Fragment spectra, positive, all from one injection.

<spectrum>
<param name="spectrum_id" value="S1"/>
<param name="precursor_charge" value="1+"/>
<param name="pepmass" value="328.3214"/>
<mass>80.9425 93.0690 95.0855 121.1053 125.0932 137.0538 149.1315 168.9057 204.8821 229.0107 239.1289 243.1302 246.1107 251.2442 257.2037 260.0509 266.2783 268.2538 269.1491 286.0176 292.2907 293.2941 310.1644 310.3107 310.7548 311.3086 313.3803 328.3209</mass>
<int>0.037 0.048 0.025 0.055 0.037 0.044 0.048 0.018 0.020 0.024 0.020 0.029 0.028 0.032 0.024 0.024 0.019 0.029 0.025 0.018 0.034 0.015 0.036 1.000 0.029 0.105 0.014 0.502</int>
<assignment>"" "C7H9+" "" "" "" "" "C11H17+" "" "" "" "" "" "" "" "" "" "" "" "" "" "" "" "" "C20H40NO+" "" "" "" "C20H42NO2+ (precursor)"</assignment>
</spectrum>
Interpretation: The ion is C20H42NO2+. Confidence 0.95. Elutes at 287 s.
Candidates for C20H41NO2 [M+H]+, with the chance of each: 0.10 N,N-Dimethylsphingosine, CCCCCCCCCCCCCC=CC(O)C(CO)N(C)C; 0.06 6-(tetradecylamino)hexanoic acid, CCCCCCCCCCCCCCNCCCCCC(=O)O; 0.84 something else

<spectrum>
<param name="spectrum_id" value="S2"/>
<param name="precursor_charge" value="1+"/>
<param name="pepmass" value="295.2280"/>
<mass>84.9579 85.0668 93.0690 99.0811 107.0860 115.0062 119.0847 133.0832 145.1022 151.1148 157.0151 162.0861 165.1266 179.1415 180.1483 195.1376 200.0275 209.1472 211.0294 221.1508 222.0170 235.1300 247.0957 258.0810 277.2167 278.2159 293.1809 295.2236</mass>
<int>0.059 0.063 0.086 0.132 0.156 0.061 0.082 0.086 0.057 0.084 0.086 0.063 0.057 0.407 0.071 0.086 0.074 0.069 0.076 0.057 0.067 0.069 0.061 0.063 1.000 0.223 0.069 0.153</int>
<assignment>"" "" "C7H9+" "C6H11O+" "C8H11+" "" "C9H11+" "" "" "" "" "" "C11H17O+" "C12H19O+" "" "C12H19O2+" "" "" "" "" "" "" "" "" "C18H29O2+" "" "" "C18H31O3+ (precursor)"</assignment>
</spectrum>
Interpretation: The ion is C18H31O3+. Confidence 0.97. Elutes at 296 s.

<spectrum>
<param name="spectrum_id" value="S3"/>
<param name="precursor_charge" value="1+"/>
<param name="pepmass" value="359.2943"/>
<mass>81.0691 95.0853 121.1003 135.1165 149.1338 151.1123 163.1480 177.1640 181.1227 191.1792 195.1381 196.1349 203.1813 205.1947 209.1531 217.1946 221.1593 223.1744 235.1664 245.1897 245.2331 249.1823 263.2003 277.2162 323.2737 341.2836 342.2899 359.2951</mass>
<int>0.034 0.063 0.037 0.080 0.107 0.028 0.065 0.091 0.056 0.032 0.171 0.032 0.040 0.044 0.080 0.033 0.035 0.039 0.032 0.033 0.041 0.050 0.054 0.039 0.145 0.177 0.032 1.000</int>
<assignment>"C6H9+" "C7H11+" "C9H13+" "C10H15+" "" "" "C12H19+" "C13H21+" "C11H17O2+" "C14H23+" "C12H19O2+" "" "" "C15H25+" "C13H21O2+" "C16H25+" "" "" "" "C17H25O+" "" "" "C17H27O2+" "C18H29O2+" "C24H35+" "C24H37O+" "" "C24H39O2+ (precursor)"</assignment>
</spectrum>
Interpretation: The ion is C24H39O2+. Likely class: Steroids and steroid derivatives. Confidence 1.00. Elutes at 312 s.

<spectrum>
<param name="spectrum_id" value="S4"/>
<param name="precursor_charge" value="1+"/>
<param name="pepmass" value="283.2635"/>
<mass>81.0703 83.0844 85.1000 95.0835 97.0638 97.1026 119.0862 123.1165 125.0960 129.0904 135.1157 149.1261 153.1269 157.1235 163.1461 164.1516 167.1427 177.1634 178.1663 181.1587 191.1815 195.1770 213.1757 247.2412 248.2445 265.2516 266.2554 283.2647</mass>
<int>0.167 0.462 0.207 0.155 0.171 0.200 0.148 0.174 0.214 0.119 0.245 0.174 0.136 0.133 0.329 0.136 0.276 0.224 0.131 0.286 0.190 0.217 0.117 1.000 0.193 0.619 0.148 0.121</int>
<assignment>"C6H9+" "C6H11+" "C6H13+" "" "C6H9O+" "" "" "C9H15+" "C8H13O+" "C7H13O2+" "C10H15+" "" "C10H17O+" "" "" "" "C11H19O+" "" "" "C12H21O+" "" "" "" "C18H31+" "" "C18H33O+" "" "C18H35O2+ (precursor)"</assignment>
</spectrum>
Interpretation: The ion is C18H35O2+. Confidence 1.00. Elutes at 325 s.

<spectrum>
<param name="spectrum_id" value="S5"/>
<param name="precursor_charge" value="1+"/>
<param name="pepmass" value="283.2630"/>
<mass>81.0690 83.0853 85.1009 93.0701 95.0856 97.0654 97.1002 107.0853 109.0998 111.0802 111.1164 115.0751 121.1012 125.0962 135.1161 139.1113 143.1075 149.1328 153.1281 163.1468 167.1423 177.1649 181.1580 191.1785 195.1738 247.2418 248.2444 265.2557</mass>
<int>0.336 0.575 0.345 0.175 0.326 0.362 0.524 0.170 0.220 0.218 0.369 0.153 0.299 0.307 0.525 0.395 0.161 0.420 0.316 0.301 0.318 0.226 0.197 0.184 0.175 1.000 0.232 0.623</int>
<assignment>"C6H9+" "C6H11+" "C6H13+" "C7H9+" "C7H11+" "C6H9O+" "C7H13+" "C8H11+" "C8H13+" "C7H11O+" "C8H15+" "C6H11O2+" "C9H13+" "C8H13O+" "C10H15+" "C9H15O+" "" "C11H17+" "" "" "C11H19O+" "" "C12H21O+" "" "C13H23O+" "C18H31+" "" ""</assignment>
</spectrum>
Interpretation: The ion is C18H35O2+. Confidence 1.00. Elutes at 326 s.

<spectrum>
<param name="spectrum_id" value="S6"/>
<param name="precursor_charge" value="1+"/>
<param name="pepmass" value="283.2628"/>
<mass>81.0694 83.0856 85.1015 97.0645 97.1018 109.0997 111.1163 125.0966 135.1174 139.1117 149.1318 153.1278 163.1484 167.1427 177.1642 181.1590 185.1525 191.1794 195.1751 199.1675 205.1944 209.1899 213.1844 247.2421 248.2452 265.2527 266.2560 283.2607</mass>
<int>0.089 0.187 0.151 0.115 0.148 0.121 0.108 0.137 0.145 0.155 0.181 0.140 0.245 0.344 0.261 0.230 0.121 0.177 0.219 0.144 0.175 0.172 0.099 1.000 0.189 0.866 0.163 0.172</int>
<assignment>"C6H9+" "C6H11+" "C6H13+" "C6H9O+" "C7H13+" "" "C8H15+" "C8H13O+" "" "C9H15O+" "C11H17+" "C10H17O+" "" "C11H19O+" "" "C12H21O+" "C11H21O2+" "" "" "C12H23O2+" "C15H25+" "C14H25O+" "C13H25O2+" "C18H31+" "" "C18H33O+" "" "C18H35O2+ (precursor)"</assignment>
</spectrum>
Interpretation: The ion is C18H35O2+. Confidence 1.00. Elutes at 327 s.

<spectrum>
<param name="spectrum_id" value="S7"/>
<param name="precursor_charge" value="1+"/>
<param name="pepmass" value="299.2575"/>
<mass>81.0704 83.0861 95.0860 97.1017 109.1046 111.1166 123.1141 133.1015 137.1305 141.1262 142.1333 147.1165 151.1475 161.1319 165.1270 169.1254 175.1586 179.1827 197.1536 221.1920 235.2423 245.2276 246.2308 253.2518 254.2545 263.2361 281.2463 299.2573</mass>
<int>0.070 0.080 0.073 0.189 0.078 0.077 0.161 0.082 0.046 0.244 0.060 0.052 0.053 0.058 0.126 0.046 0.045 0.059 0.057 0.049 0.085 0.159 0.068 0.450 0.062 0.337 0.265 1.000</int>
<assignment>"C6H9+" "C6H11+" "C7H11+" "C7H13+" "" "C8H15+" "" "C10H13+" "" "C9H17O+" "" "C11H15+" "C11H19+" "C12H17+" "" "" "" "" "C12H21O2+" "" "C17H31+" "" "" "C17H33O+" "" "C18H31O+" "C18H33O2+" "C18H35O3+ (precursor)"</assignment>
</spectrum>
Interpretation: The ion is C18H35O3+. Confidence 1.00. Elutes at 338 s.

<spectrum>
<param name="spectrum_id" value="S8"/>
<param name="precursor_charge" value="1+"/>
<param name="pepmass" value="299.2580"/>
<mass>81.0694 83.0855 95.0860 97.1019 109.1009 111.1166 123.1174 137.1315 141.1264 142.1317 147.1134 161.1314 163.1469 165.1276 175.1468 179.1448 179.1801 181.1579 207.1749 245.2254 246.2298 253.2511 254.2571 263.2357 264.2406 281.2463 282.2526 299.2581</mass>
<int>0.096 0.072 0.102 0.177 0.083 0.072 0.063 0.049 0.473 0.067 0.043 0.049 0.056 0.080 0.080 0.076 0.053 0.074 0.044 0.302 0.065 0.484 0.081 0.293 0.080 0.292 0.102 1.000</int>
<assignment>"C6H9+" "C6H11+" "C7H11+" "" "C8H13+" "C8H15+" "" "C10H17+" "C9H17O+" "" "" "C12H17+" "C12H19+" "" "" "" "" "C12H21O+" "" "C18H29+" "" "C17H33O+" "" "C18H31O+" "" "C18H33O2+" "" "C18H35O3+ (precursor)"</assignment>
</spectrum>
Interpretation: The ion is C18H35O3+. Likely class: Fatty Acyls. Confidence 1.00. Elutes at 339 s.

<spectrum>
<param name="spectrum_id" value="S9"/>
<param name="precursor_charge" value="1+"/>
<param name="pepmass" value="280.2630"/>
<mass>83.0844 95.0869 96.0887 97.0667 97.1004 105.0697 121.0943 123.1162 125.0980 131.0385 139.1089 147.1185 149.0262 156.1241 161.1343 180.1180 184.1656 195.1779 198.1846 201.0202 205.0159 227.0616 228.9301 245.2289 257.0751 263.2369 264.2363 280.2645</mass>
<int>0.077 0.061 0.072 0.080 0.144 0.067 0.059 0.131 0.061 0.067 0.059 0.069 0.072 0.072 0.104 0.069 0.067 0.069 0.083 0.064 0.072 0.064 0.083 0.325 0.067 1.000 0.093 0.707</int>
<assignment>"C6H11+" "" "" "" "C7H13+" "C8H9+" "" "C9H15+" "" "" "" "" "" "" "" "" "" "" "C12H24NO+" "" "" "" "" "" "" "C18H31O+" "" "C18H34NO+ (precursor)"</assignment>
</spectrum>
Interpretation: The ion is C18H34NO+. Confidence 0.98. Elutes at 355 s.

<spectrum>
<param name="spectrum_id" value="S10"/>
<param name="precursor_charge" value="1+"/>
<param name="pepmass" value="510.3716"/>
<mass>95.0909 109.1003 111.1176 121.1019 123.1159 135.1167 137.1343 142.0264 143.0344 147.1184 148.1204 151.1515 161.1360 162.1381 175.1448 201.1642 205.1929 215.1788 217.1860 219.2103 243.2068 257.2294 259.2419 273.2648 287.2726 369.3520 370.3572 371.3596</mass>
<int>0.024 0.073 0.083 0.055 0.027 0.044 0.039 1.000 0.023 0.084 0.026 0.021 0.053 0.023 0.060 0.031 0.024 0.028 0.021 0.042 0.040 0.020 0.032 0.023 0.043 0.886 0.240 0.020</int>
<assignment>"" "C8H13+" "" "" "C9H15+" "C10H15+" "" "C2H9NO4P+" "" "" "" "" "" "" "" "C15H21+" "" "C16H23+" "" "C16H27+" "" "" "C19H31+" "" "C21H35+" "C27H45+" "" ""</assignment>
</spectrum>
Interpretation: C29H52NO4P, [M+H]+: CC(C)CCCC(C)C1CCC2C3CC=C4CC(OP(=O)(O)OCCN)CCC4(C)C3CCC12C or an isomer (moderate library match). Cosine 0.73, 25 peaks. Elutes at 373 s.

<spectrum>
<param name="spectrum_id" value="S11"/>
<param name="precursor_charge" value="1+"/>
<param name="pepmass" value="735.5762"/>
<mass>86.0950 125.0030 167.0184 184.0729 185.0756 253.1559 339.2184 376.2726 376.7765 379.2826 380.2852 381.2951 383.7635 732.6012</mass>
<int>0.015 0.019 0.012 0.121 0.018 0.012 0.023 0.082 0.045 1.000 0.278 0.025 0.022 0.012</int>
<assignment>"" "" "" "C9H12O4+•" "" "" "" "" "" "" "" "" "" ""</assignment>
</spectrum>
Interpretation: The ion is C42H80NaO8+. Likely class: Glycerolipids. Confidence 0.95. Elutes at 390 s.

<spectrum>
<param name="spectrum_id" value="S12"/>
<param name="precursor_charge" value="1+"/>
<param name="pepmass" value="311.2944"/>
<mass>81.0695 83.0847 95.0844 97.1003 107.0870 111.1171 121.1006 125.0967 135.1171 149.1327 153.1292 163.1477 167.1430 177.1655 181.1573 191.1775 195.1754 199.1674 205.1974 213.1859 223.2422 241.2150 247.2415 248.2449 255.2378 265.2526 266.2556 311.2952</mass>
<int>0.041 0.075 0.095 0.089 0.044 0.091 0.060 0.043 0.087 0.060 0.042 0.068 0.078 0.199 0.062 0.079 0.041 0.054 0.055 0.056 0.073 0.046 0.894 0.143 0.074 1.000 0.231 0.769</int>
<assignment>"C6H9+" "C6H11+" "C7H11+" "C7H13+" "" "C8H15+" "C9H13+" "" "C10H15+" "C11H17+" "" "C12H19+" "C11H19O+" "" "C12H21O+" "" "" "C12H23O2+" "" "" "C16H31+" "C15H29O2+" "C18H31+" "" "" "C18H33O+" "" "C20H39O2+ (precursor)"</assignment>
</spectrum>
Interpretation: C20H39O2+; most likely C20H38O2 as [M+H]+. No structure assigned. Likely class: Fatty Acyls. Confidence 0.97. Elutes at 413 s.

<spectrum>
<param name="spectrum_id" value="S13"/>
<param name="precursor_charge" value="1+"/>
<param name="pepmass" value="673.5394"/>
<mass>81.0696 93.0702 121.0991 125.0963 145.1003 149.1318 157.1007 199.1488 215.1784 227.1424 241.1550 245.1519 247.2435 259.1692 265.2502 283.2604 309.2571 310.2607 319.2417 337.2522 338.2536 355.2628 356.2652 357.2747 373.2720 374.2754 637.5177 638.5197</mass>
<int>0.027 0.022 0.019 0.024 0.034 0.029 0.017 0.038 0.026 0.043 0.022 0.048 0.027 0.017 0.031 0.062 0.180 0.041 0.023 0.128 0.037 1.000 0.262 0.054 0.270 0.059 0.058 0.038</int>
<assignment>"" "C7H9+" "" "" "C11H13+" "C11H17+" "C12H13+" "" "" "C16H19O+" "" "C16H21O2+" "" "C17H23O2+" "C18H33O+" "C18H35O2+" "" "" "C24H31+" "C24H33O+" "" "C24H35O2+" "" "" "C24H37O3+" "" "C42H69O4+" ""</assignment>
</spectrum>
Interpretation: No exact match. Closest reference: *OC1CCC2(C)C(C1)CC(O)C1C2CC(O)C2(C)C(C(C)CCC(=O)O)CCC12 with * = one 22:2 acyl chain ([M+H]+ 727.5871), shifted by -54.0470 (-C4H6). (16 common, 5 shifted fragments) Ion C42H73O6+, neutral C42H72O6. Treat the relationship as a lead only. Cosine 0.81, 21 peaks. Elutes at 492 s.

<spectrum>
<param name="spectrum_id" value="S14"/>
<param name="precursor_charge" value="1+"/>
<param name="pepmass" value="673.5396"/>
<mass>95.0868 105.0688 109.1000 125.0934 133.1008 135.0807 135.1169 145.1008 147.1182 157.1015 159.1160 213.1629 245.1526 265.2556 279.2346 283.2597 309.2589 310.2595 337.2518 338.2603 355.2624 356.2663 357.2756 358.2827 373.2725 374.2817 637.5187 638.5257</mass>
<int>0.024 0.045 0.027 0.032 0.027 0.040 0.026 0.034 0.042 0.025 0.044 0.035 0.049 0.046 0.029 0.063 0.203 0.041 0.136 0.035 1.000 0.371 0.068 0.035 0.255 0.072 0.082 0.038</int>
<assignment>"" "C8H9+" "" "" "" "" "" "" "" "" "C12H15+" "" "C16H21O2+" "" "" "" "" "" "C24H33O+" "" "C24H35O2+" "" "C24H37O2+" "" "C24H37O3+" "" "C42H69O4+" ""</assignment>
</spectrum>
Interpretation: C42H73O6+; most likely C42H72O6 as [M+H]+. No structure assigned. Likely class: Steroids and steroid derivatives. Confidence 0.92. Elutes at 492 s.
Candidates for C42H72O6 [M+H]+, with the chance of each: 0.09 CCCCCCC(O)CCCCCCCCCCC(=O)OC1CCC2(C)C(CCC3C2CC(=O)C2(C)C(C(C)CCC(=O)O)CCC32)C1 (in silico); 0.07 CCCCCCCCC=CCCCCCCCC(=O)OC1CCC2(C)C(C1)CC(O)C1C2CC(O)C2(C)C(C(C)CCC(=O)O)CCC12; 0.84 something else

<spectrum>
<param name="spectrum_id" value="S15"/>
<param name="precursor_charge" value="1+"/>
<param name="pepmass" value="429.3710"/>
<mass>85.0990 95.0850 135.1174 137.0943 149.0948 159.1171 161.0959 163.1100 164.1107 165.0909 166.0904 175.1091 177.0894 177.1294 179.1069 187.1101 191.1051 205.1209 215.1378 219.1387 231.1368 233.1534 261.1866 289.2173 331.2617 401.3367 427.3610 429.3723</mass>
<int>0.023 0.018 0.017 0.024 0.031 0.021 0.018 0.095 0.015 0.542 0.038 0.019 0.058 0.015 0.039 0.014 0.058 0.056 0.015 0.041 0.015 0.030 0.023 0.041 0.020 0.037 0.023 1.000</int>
<assignment>"" "" "" "" "C10H13O+" "" "" "" "" "C10H13O2+" "" "" "C11H13O2+" "" "C11H15O2+" "" "C12H15O2+" "C13H17O2+" "" "" "" "C15H21O2+" "" "" "" "" "" "C29H49O2+ (precursor)"</assignment>
</spectrum>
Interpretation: The ion is C29H49O2+. Likely class: Prenol lipids. Confidence 0.98. Elutes at 518 s.
Candidates for C29H48O2 [M+H]+, with the chance of each: 0.26 Cc1c(C)c2c(c(C)c1O)CCC(C)(C=CCC(C)CCCC(C)CCCC(C)C)O2; 0.74 something else

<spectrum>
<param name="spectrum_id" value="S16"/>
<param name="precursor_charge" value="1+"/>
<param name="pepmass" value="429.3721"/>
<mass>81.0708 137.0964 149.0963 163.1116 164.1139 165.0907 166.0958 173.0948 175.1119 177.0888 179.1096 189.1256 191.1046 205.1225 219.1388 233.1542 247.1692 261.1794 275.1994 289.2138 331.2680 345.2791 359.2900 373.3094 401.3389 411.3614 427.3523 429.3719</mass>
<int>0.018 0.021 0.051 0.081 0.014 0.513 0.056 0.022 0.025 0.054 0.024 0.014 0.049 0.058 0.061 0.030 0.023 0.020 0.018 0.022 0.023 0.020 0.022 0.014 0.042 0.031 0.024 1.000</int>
<assignment>"" "C9H13O+" "C10H13O+" "C11H15O+" "" "C10H13O2+" "" "C12H13O+" "C12H15O+" "" "" "" "" "C13H17O2+" "" "C15H21O2+" "C16H23O2+" "" "" "C19H29O2+" "" "" "" "" "C27H45O2+" "C29H47O+" "" "C29H49O2+ (precursor)"</assignment>
</spectrum>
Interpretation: The ion is C29H49O2+. Confidence 0.96. Elutes at 519 s.

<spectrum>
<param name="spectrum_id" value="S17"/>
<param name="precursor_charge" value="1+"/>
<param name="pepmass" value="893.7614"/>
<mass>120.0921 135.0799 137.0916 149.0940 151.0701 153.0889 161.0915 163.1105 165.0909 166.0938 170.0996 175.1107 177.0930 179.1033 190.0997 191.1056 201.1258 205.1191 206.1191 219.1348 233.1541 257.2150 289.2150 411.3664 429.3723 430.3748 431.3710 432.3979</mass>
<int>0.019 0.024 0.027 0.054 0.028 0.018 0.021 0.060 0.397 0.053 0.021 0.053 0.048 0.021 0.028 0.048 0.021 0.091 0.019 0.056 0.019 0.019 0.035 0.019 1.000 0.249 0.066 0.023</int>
<assignment>"" "" "" "" "" "" "" "C11H15O+" "C10H13O2+" "" "" "C12H15O+" "" "" "" "C12H15O2+" "" "" "" "" "" "" "" "" "C29H49O2+" "" "C25H51O5+" ""</assignment>
</spectrum>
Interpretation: The ion is C58H101O6+. Confidence 0.97. Elutes at 519 s.

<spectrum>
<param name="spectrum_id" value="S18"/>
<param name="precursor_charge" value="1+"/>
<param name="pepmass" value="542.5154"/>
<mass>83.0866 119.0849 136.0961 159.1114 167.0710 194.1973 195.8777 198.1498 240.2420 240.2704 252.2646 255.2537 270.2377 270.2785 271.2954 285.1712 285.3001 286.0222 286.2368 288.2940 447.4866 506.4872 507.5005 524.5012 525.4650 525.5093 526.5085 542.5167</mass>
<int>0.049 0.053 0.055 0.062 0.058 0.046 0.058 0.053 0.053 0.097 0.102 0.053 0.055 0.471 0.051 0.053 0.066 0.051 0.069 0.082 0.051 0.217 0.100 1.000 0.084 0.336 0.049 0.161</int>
<assignment>"" "C9H11+" "C5H14NO3+" "" "" "" "" "" "" "" "" "" "" "C17H36NO+" "" "" "" "" "C16H32NO3+" "" "" "" "" "C33H66NO3+" "" "" "" "C33H68NO4+ (precursor)"</assignment>
</spectrum>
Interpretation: C33H68NO4+; most likely C33H67NO4 as [M+H]+. No structure assigned. Likely class: Sphingolipids. Confidence 0.99. Elutes at 525 s.

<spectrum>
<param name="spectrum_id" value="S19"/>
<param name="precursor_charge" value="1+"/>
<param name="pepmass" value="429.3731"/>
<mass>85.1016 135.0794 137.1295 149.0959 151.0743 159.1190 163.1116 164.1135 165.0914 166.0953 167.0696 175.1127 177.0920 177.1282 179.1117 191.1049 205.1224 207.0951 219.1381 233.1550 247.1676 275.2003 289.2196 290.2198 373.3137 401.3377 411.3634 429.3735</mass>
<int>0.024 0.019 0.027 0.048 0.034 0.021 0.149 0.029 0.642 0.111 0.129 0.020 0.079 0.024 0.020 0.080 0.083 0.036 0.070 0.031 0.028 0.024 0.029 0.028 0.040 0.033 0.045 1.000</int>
<assignment>"" "" "" "C10H13O+" "C9H11O2+" "" "C11H15O+" "" "C10H13O2+" "" "" "" "" "" "" "C12H15O2+" "C13H17O2+" "" "C14H19O2+" "" "C16H23O2+" "" "" "" "" "C27H45O2+" "" "C29H49O2+ (precursor)"</assignment>
</spectrum>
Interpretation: The ion is C29H49O2+. Confidence 0.99. Elutes at 527 s.

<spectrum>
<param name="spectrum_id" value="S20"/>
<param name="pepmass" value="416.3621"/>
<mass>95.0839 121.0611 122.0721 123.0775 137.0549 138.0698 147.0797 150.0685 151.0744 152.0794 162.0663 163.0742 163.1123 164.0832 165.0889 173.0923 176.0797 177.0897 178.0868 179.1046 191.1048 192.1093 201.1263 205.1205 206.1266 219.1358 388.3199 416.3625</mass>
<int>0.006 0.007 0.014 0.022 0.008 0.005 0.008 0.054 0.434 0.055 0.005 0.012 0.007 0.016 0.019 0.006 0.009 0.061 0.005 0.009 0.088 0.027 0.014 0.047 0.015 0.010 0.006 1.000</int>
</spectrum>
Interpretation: Unassigned. Elutes at 541 s.

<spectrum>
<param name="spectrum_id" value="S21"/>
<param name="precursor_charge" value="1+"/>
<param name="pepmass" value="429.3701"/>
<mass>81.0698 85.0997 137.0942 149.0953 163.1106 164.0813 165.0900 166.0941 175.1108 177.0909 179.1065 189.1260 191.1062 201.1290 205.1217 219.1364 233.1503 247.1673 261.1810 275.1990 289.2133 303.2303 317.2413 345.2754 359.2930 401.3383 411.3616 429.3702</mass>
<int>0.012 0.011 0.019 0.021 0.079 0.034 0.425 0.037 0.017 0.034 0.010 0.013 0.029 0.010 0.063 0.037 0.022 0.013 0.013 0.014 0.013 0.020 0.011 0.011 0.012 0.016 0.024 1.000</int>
<assignment>"" "" "" "C10H13O+" "C11H15O+" "" "C10H13O2+" "" "" "C11H13O2+" "" "" "C12H15O2+" "" "C13H17O2+" "C14H19O2+" "" "" "" "" "" "C20H31O2+" "" "" "" "" "C29H47O+" "C29H49O2+ (precursor)"</assignment>
</spectrum>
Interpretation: The ion is C29H49O2+. Likely class: Prenol lipids. Confidence 0.98. Elutes at 557 s.
Candidates for C29H48O2 [M+H]+, with the chance of each: 0.26 Cc1c(C)c2c(c(C)c1O)CCC(C)(C=CCC(C)CCCC(C)CCCC(C)C)O2; 0.74 something else

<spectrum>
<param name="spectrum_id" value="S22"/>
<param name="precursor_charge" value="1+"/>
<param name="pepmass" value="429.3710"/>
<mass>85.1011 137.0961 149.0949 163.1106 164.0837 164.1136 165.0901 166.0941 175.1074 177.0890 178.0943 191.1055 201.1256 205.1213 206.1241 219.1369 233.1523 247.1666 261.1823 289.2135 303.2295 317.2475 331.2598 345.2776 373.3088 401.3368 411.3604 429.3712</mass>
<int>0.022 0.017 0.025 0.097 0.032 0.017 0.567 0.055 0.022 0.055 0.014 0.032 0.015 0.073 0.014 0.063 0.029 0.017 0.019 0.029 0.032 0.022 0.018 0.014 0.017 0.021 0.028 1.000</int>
<assignment>"" "" "C10H13O+" "C11H15O+" "" "" "C10H13O2+" "" "" "" "" "C12H15O2+" "" "C13H17O2+" "" "C14H19O2+" "C15H21O2+" "" "" "C19H29O2+" "C20H31O2+" "" "" "" "" "" "C29H47O+" "C29H49O2+ (precursor)"</assignment>
</spectrum>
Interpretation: The ion is C29H49O2+. Likely class: Prenol lipids. Confidence 0.99. Elutes at 558 s.
Candidates for C29H48O2 [M+H]+, with the chance of each: 0.27 Cc1c(C)c2c(c(C)c1O)C=CC(C)(CCCC(C)CCCC(C)CCCC(C)C)O2; 0.04 C=C(C)C(CCC(C)CCCC(C)C)CCC1(C)CCc2c(C)c(O)c(C)c(C)c2O1; 0.69 something else

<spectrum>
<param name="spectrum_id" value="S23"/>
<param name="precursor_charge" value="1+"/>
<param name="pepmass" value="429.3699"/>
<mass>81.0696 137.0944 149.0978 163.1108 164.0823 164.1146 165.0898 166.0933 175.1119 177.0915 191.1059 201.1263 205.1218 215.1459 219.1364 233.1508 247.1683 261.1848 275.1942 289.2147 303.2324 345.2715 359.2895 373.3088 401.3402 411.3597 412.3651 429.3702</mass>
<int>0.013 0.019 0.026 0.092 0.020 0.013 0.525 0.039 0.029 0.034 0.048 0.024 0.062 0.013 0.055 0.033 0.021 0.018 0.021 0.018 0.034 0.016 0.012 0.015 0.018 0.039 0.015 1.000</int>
<assignment>"" "" "" "C11H15O+" "" "" "C10H13O2+" "" "C12H15O+" "C11H13O2+" "C12H15O2+" "C14H17O+" "C13H17O2+" "" "C14H19O2+" "" "C16H23O2+" "" "" "" "C20H31O2+" "" "" "" "" "C29H47O+" "" "C29H49O2+ (precursor)"</assignment>
</spectrum>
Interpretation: The ion is C29H49O2+. Likely class: Prenol lipids. Confidence 0.99. Elutes at 559 s.
Candidates for C29H48O2 [M+H]+, with the chance of each: 0.27 Cc1c(C)c2c(c(C)c1O)C=CC(C)(CCCC(C)CCCC(C)CCCC(C)C)O2; 0.04 C=C(C)C(CCC(C)CCCC(C)C)CCC1(C)CCc2c(C)c(O)c(C)c(C)c2O1; 0.69 something else

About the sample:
Organism or sample type: Homo sapiens
Acquired on: maXis
Material: feces
Method: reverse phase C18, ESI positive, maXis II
Clinical group: healthy
Extract: methanol-water (1:1)
Data set: twin study
Keywords: fecal, NAFLD, twins
Accession: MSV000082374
